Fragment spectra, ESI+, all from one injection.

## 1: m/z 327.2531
- 91.0543 → 93 C7H7+
- 93.0701 → 44 C7H9+
- 95.0856 → 55 C7H11+
- 109.1014 → 47 C8H13+
- 119.0857 → 999 C9H11+
- 121.1013 → 40 C9H13+
- 123.0807 → 41 C8H11O+
- 133.1015 → 30
- 137.0962 → 748 C9H13O+ (loss of C10H22O3)
- 147.0806 → 289 C10H11O+ (loss of C9H24O3)
- 161.0963 → 38
- 165.0912 → 986 C10H13O2+ (loss of C9H22O2)
- 183.1021 → 114 C10H15O3+ (loss of C9H20O)
- 197.1173 → 416 C11H17O3+ (loss of C8H18O)
- 201.1123 → 129 C10H17O4+ (loss of C9H18)
- 215.1275 → 63 C11H19O4+ (loss of C8H16)
ID: The ion is C19H35O4+. It comes off at 627 s.

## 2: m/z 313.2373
- 81.0701 → 45 C6H9+
- 91.0544 → 999 C7H7+
- 93.0700 → 49 C7H9+
- 95.0856 → 67 C7H11+
- 109.1015 → 51 C8H13+
- 119.0857 → 323 C9H11+ (loss of C9H22O4)
- 133.1017 → 37
- 137.0963 → 408 C9H13O+ (loss of C9H20O3)
- 147.0807 → 111 C10H11O+ (loss of C8H22O3)
- 149.0235 → 493
- 155.1068 → 78 C9H15O2+ (loss of C9H18O2)
- 165.0912 → 215 C10H13O2+ (loss of C8H20O2)
- 183.1019 → 148 C10H15O3+ (loss of C8H18O)
- 201.1122 → 257 C10H17O4+ (loss of C8H16)
ID: C18H33O4+; most likely C18H32O4 as [M+H]+. No structure assigned. It comes off at 627 s.

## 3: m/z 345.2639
- 79.0546 → 65 C6H7+
- 81.0701 → 80 C6H9+
- 91.0542 → 91 C7H7+
- 93.0699 → 95 C7H9+
- 95.0856 → 79 C7H11+
- 101.0598 → 36
- 105.0698 → 76 C8H9+
- 107.0856 → 59 C8H11+
- 109.0648 → 51 C7H9O+
- 109.1012 → 74 C8H13+
- 119.0856 → 794 C9H11+
- 121.0650 → 39
- 121.1010 → 51 C9H13+
- 123.0805 → 50 C8H11O+
- 131.0858 → 33
- 133.0647 → 47 C9H9O+
- 133.1010 → 44 C10H13+
- 137.0598 → 68 C8H9O2+
- 137.0961 → 637 C9H13O+
- 145.1009 → 37
- 147.0807 → 230 C10H11O+ (loss of C9H26O4)
- 147.1171 → 35
- 155.1066 → 35
- 165.0912 → 999 C10H13O2+ (loss of C9H24O3)
- 183.1016 → 153 C10H15O3+ (loss of C9H22O2)
- 183.1171 → 34
- 197.1173 → 558
- 201.1120 → 213 C10H17O4+ (loss of C9H20O)
- 201.1284 → 34
- 215.1280 → 133 C11H19O4+ (loss of C8H18O)
- 237.1277 → 41
- 265.1592 → 60
- 312.8651 → 37
- 312.8972 → 36
- 313.1805 → 93
- 327.1959 → 71
ID: C19H37O5+; most likely C19H36O5 as [M+H]+. No structure assigned. It comes off at 628 s.

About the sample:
Source given for the study: Ocean Environmental Samples
MS platform: Q Exactive
Method: Q Exactive
Study: 220420 EcoHABMBARI0421 EnvMetabOrbi
